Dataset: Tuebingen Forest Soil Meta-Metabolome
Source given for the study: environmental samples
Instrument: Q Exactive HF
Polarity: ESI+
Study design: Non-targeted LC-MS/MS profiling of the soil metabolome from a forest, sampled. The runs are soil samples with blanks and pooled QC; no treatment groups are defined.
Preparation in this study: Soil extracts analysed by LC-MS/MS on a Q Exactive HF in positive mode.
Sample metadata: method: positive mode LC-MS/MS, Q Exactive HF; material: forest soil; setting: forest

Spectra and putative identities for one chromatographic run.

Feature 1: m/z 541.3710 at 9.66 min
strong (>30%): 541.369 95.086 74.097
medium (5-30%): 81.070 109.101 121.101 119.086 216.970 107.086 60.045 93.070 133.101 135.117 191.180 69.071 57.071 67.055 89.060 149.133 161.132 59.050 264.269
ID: C28H54NaO8+; most likely C28H54O8 as [M+Na]+. No structure assigned. Another ion of the same compound would help confirm this.
Assigned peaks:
m/z 541.369 C28H54NaO8+ (precursor)
m/z 191.180 C14H23+
m/z 161.132 C12H17+
m/z 149.133 C11H17+
m/z 119.086 C9H11+
m/z 109.101 C8H13+
m/z 107.086 C8H11+
m/z 95.086 C7H11+
m/z 93.070 C7H9+
m/z 81.070 C6H9+
m/z 69.071 C5H9+
m/z 67.055 C5H7+
m/z 59.050 C3H7O+
m/z 57.071 C4H9+

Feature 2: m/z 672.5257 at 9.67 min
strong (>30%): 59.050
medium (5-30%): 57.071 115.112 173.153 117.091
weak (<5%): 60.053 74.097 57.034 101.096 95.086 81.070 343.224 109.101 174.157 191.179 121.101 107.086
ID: C34H74NO11+; most likely C34H70O11 as [M+NH4]+. No structure assigned. Class: Organooxygen compounds.
Structure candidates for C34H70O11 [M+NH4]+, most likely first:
20% CCCCOC(C)COC(C)COC(C)COC(C)COC(C)COC(C)COC(C)COC(C)COC(C)COC(C)CO
18% CCCCOCC(C)OCC(C)OCC(C)OCC(C)OCC(C)OCC(C)OCC(C)OCC(C)OCC(C)OCC(C)O (in silico)
62% something else
Assigned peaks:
m/z 173.153 C10H21O2+
m/z 117.091 C6H13O2+
m/z 115.112 C7H15O+
m/z 59.050 C3H7O+
m/z 57.071 C4H9+

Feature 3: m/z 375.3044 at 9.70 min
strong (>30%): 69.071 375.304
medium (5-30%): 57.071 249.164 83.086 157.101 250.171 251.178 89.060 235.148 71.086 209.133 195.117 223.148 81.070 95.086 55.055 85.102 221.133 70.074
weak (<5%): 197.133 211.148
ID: The ion is C28H39+.
Assigned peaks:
m/z 375.304 C28H39+ (precursor)
m/z 249.164 C19H21+
m/z 235.148 C18H19+
m/z 223.148 C17H19+
m/z 221.133 C17H17+
m/z 211.148 C16H19+
m/z 209.133 C16H17+
m/z 197.133 C15H17+
m/z 195.117 C15H15+
m/z 157.101 C12H13+
m/z 95.086 C7H11+
m/z 85.102 C6H13+
m/z 83.086 C6H11+
m/z 81.070 C6H9+
m/z 71.086 C5H11+
m/z 69.071 C5H9+
m/z 57.071 C4H9+
m/z 55.055 C4H7+

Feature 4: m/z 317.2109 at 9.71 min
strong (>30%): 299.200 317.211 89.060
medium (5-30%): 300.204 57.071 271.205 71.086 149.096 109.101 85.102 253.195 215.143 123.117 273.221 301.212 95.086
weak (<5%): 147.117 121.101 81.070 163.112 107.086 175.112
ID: The ion is C20H29O3+.
Assigned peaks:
m/z 317.211 C20H29O3+ (precursor)
m/z 299.200 C20H27O2+ (loss of H2O)
m/z 271.205 C19H27O+ (loss of CH2O2)
m/z 253.195 C19H25+ (loss of CH2O2 + H2O)
m/z 215.143 C15H19O+
m/z 175.112 C12H15O+
m/z 163.112 C11H15O+
m/z 149.096 C10H13O+
m/z 109.101 C8H13+
m/z 107.086 C8H11+
m/z 95.086 C7H11+
m/z 85.102 C6H13+
m/z 81.070 C6H9+
m/z 71.086 C5H11+
m/z 57.071 C4H9+

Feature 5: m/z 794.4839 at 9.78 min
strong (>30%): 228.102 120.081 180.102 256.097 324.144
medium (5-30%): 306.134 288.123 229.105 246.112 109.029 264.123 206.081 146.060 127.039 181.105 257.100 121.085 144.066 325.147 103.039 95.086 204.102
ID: C46H68NO10+; most likely C46H67NO10 as [M+H]+. No structure assigned. Class: Prenol lipids.
Assigned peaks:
m/z 324.144 C16H22NO6+
m/z 306.134 C16H20NO5+
m/z 288.123 C16H18NO4+
m/z 264.123 C14H18NO4+
m/z 256.097 C15H14NO3+
m/z 246.112 C14H16NO3+
m/z 228.102 C14H14NO2+
m/z 206.081 C11H12NO3+
m/z 204.102 C12H14NO2+
m/z 180.102 C10H14NO2+
m/z 146.060 C9H8NO+
m/z 144.066 C6H10NO3+
m/z 127.039 C6H7O3+
m/z 120.081 C8H10N+
m/z 109.029 C6H5O2+
m/z 103.039 C4H7O3+
m/z 95.086 C7H11+

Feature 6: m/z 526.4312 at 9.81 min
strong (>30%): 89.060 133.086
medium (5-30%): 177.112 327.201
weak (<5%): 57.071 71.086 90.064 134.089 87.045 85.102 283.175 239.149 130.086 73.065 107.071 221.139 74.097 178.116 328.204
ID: C27H60NO8+; most likely C27H56O8 as [M+NH4]+. No structure assigned. Class: Organooxygen compounds.
Structure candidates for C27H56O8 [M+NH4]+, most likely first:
19% CCCCCCCCCCCCCOCCOCCOCCOCCOCCOCCOCCO
10% CCCCCCCCCCCC(C)OCCOCCOCCOCCOCCOCCOCCO (in silico)
71% something else
Assigned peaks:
m/z 327.201 C14H31O8+
m/z 71.086 C5H11+
m/z 57.071 C4H9+

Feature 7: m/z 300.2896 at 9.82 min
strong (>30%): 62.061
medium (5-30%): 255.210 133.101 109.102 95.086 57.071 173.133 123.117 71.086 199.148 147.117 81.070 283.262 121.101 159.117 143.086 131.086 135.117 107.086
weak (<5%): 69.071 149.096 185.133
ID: Lipid: NAE 16:0 (C18H37NO2, [M+H]+).
Assigned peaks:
m/z 109.102 C8H13+
m/z 107.086 C8H11+
m/z 95.086 C7H11+
m/z 81.070 C6H9+
m/z 71.086 C5H11+
m/z 69.071 C5H9+
m/z 62.061 C2H8NO+
m/z 57.071 C4H9+

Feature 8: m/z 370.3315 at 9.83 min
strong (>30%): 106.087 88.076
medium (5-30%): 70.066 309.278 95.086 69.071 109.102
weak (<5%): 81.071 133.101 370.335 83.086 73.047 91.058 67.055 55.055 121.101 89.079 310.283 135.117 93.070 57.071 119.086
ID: Level 3: C22H43NO3 | [M+H]+ | FA 18:1 amide of diethanolamine or isomer. (N-acyl amide).
Assigned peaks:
m/z 370.335 C22H44NO3+ (precursor)
m/z 309.278 C20H37O2+ (loss of C2H7NO)
m/z 106.087 C4H12NO2+
m/z 88.076 C4H10NO+
m/z 70.066 C4H8N+

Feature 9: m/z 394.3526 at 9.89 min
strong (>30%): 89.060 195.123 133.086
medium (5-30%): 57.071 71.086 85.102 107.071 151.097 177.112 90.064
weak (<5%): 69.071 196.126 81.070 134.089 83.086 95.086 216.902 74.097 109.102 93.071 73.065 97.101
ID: C21H48NO5+; most likely C21H44O5 as [M+NH4]+. No structure assigned. Class: Organooxygen compounds.
Structure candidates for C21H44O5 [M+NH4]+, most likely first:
30% 2-[2-[2-(2-tridecoxyethoxy)ethoxy]ethoxy]ethanol, CCCCCCCCCCCCCOCCOCCOCCOCCO
5% 2-[2-[2-[2-(11-methyldodecoxy)ethoxy]ethoxy]ethoxy]ethanol, CC(C)CCCCCCCCCCOCCOCCOCCOCCO
65% something else
Assigned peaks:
m/z 195.123 C8H19O5+
m/z 151.097 C6H15O4+
m/z 107.071 C4H11O3+
m/z 85.102 C6H13+
m/z 71.086 C5H11+
m/z 69.071 C5H9+
m/z 57.071 C4H9+

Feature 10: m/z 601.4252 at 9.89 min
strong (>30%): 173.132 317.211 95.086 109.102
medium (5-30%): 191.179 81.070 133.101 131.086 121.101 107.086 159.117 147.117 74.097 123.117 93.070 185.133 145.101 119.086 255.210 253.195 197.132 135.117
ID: The ion is C40H57O4+.
Structure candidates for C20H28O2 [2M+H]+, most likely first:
26% dehydroabietic acid, CC(C)c1ccc2c(c1)CCC1C(C)(C(=O)O)CCCC21C
4% CC(C)c1ccc2c(c1)CCC1C(C)(OC=O)CCCC21C
70% something else
Assigned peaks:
m/z 317.211 C20H29O3+
m/z 255.210 C19H27+
m/z 253.195 C19H25+
m/z 197.132 C15H17+
m/z 191.179 C14H23+
m/z 185.133 C14H17+
m/z 173.132 C13H17+
m/z 131.086 C10H11+
m/z 119.086 C9H11+
m/z 109.102 C8H13+
m/z 107.086 C8H11+
m/z 95.086 C7H11+
m/z 93.070 C7H9+
m/z 81.070 C6H9+

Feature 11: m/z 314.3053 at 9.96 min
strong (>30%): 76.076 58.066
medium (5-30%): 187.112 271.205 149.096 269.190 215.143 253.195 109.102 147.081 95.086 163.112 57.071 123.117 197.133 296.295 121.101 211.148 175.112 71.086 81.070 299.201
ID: C19H40NO2+; most likely C19H39NO2 as [M+H]+. No structure assigned. Class: Fatty Acyls.
Assigned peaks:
m/z 296.295 C19H38NO+ (loss of H2O)
m/z 109.102 C8H13+
m/z 95.086 C7H11+
m/z 81.070 C6H9+
m/z 76.076 C3H10NO+
m/z 71.086 C5H11+
m/z 58.066 C3H8N+
m/z 57.071 C4H9+

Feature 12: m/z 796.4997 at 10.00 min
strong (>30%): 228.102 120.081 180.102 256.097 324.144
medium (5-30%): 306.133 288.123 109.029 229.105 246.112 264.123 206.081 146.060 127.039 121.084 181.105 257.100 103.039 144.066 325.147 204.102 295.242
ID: The ion is C46H70NO10+. Class: Prenol lipids.
Assigned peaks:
m/z 324.144 C16H22NO6+
m/z 306.133 C16H20NO5+
m/z 295.242 C22H31+
m/z 288.123 C16H18NO4+
m/z 264.123 C14H18NO4+
m/z 256.097 C15H14NO3+
m/z 246.112 C14H16NO3+
m/z 228.102 C14H14NO2+
m/z 206.081 C11H12NO3+
m/z 204.102 C12H14NO2+
m/z 180.102 C10H14NO2+
m/z 146.060 C9H8NO+
m/z 144.066 C6H10NO3+
m/z 127.039 C6H7O3+
m/z 120.081 C8H10N+
m/z 109.029 C6H5O2+
m/z 103.039 C4H7O3+
